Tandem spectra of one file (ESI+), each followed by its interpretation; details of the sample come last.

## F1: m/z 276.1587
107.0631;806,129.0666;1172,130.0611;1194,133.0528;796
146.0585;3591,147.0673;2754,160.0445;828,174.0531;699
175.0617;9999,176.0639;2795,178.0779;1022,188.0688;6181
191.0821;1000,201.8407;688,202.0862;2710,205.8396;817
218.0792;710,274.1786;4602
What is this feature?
Ion C16H22NO3+, likely [M+H]+ of C16H21NO3; structure open. Estimated probability 0.94. It comes off at 10.2 min.
Peak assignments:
- m/z 146.0585 C9H8NO+
- m/z 174.0531 C10H8NO2+
- m/z 188.0688 C11H10NO2+
- m/z 202.0862 C12H12NO2+
- m/z 218.0792 C12H12NO3+
Ranked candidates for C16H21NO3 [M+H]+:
- 3-hydroxy-2-(7-hydroxyheptyl)-1H-quinolin-4-one, OCCCCCCCc1nc2ccccc2c(O)c1O (in silico), p=8%
- CCCC(O)CCCc1nc2ccccc2c(O)c1O (in silico), p=3%
- none of these, p=89%

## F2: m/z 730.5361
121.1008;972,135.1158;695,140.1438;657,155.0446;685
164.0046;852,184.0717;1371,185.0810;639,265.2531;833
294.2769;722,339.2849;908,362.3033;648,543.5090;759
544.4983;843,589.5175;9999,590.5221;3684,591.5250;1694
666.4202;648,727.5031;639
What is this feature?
Ion formula C40H77NO8P+; adduct and structure open. Likely class: Glycerophospholipids. Estimated probability 0.98. It comes off at 10.6 min.
Peak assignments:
- m/z 121.1008 C9H13+
- m/z 135.1158 C10H15+
- m/z 140.1438 C9H18N+
- m/z 184.0717 C5H15NO4P+
- m/z 185.0810 C9H13O4+
- m/z 265.2531 C18H33O+
- m/z 294.2769 C19H36NO+
- m/z 362.3033 C23H40NO2+
- m/z 543.5090 C37H67O2+
- m/z 589.5175 C38H69O4+

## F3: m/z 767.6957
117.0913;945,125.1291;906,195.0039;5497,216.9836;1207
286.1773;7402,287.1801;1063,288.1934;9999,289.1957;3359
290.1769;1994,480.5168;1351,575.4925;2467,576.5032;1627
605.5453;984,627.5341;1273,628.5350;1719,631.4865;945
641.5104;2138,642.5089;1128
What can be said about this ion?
No annotation. It comes off at 10.9 min.

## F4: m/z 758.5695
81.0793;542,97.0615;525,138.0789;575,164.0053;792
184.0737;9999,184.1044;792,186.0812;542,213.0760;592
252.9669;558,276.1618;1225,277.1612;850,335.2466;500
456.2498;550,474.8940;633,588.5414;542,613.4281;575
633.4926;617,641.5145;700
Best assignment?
[M+H]+ of PC 34:2, C42H80NO8P. Estimated probability 1.00. It comes off at 11.2 min.
Peak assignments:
- m/z 213.0760 C10H13O5+
- m/z 588.5414 C35H75NO3P+

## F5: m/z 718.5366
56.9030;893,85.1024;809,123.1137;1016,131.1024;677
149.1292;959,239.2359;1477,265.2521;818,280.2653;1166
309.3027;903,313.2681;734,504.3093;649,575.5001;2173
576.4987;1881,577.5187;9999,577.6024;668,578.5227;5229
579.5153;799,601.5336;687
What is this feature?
Lipid: PE 34:1 (C39H76NO8P, [M+H]+). It comes off at 12.7 min.
Peak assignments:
- m/z 239.2359 C16H31O+
- m/z 265.2521 C18H33O+
- m/z 504.3093 C25H47NO7P+
- m/z 575.5001 C37H67O4+
- m/z 576.4987 C36H66NO4+
- m/z 577.5187 C37H69O4+
- m/z 578.5227 C33H73NO4P+

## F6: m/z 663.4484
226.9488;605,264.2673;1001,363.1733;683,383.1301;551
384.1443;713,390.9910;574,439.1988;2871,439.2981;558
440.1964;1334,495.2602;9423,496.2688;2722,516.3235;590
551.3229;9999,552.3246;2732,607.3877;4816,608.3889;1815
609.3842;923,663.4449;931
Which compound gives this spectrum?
Ion formula C42H64O4P+; adduct and structure open. Likely class: Organic phosphoric acids and derivatives. Estimated probability 0.95. It comes off at 12.9 min.
Peak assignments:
- m/z 439.1988 C26H32O4P+
- m/z 495.2602 C30H40O4P+
- m/z 551.3229 C34H48O4P+
- m/z 607.3877 C38H56O4P+
- m/z 663.4449 precursor

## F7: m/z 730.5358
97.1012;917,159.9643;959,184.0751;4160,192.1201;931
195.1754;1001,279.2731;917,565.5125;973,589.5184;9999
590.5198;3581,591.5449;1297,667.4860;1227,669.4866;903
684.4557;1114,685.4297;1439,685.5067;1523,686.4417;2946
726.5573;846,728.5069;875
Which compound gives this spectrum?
Ion formula C40H77NO8P+; adduct and structure open. Likely class: Glycerophospholipids. Estimated probability 0.90. It comes off at 13.1 min.
Peak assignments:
- m/z 97.1012 C7H13+
- m/z 184.0751 C12H10NO+
- m/z 589.5184 C38H69O4+
- m/z 669.4866 C38H70O7P+

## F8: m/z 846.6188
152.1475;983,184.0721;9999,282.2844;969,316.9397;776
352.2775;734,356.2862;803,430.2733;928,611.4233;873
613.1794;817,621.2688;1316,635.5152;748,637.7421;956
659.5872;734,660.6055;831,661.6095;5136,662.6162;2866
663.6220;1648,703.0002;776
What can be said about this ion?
Fragments are those of a phosphatidylserine. Mass fits PS 40:1, C46H88NO10P, as [M+H]+. It comes off at 13.3 min.
Peak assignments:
- m/z 611.4233 C31H64O9P+
- m/z 635.5152 C39H72O4P+
- m/z 660.6055 C39H83NO4P+
- m/z 661.6095 C43H81O4+
- m/z 662.6162 C39H85NO4P+

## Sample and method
Study organism: Homo sapiens
MS platform: maXis
Study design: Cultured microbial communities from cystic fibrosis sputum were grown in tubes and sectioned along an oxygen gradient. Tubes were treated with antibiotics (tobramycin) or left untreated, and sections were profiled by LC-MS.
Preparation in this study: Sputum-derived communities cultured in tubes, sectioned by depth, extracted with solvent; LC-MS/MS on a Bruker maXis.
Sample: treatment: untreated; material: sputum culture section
Title: 3D WinCF Tubes
